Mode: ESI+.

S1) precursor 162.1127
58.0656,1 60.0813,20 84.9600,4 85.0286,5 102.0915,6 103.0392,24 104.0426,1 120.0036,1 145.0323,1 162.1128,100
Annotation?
Composition C7H16NO3+; not identified further. (p = 1.00). Retention 0.4 min.
Fragment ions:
  60.0813 = C3H10N+
  85.0286 = C4H5O2+ loss of C3H11NO
  102.0915 = C5H12NO+ loss of C2H4O2
  103.0392 = C4H7O3+ loss of C3H9N
  162.1128 = C7H16NO3+ precursor

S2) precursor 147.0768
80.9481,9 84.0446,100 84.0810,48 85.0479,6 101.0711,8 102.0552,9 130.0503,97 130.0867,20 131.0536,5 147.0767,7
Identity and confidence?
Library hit: Glutamine; C5H10N2O3; [M+H]+; N=C(O)CCC(N)C(=O)O. Belongs to Organic acids and derivatives / Carboxylic acids and derivatives. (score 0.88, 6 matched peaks). Retention 0.5 min.
Fragment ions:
  84.0446 = C4H6NO+ loss of CH5NO2
  101.0711 = C4H9N2O+ loss of CH2O2
  102.0552 = C4H8NO2+ loss of CH3NO
  130.0503 = C5H8NO3+ loss of NH3
  147.0767 = C5H11N2O3+ precursor

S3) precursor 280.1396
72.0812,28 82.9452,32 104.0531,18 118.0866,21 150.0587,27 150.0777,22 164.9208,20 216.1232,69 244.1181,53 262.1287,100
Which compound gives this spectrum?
Ion C11H22NO7+, likely [M+H]+ of C11H21NO7; structure open. Likely class: Carboxylic acids and derivatives. (p = 0.95). Retention 0.5 min.
Structure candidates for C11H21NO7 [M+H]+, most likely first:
  N-(1-deoxy-fructopyranos-1-yl)-valine betaine, CC(C)C(NCC1(O)OCC(O)C(O)C1O)C(=O)O 0.14
  N-(1-Deoxy-1-fructosyl)valine, CC(C)C(NCC1(O)OC(CO)C(O)C1O)C(=O)O 0.08
  CC(C)C(N)C(=O)OCC1(O)OC(CO)C(O)C1O 0.04
  CC(C)C(NCC(=O)C(O)C(O)C(O)CO)C(=O)O 0.03
  not listed 0.71
Fragment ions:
  72.0812 = C4H10N+
  118.0866 = C5H12NO2+
  216.1232 = C10H18NO4+ loss of CH2O2 + H2O
  244.1181 = C11H18NO5+ loss of 2 H2O
  262.1287 = C11H20NO6+ loss of H2O

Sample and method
Organism: Homo sapiens
Instrument: Q Exactive
Sample: material: serum
Title: U19 T1000 Serum Untargeted Metabolomics
Tags: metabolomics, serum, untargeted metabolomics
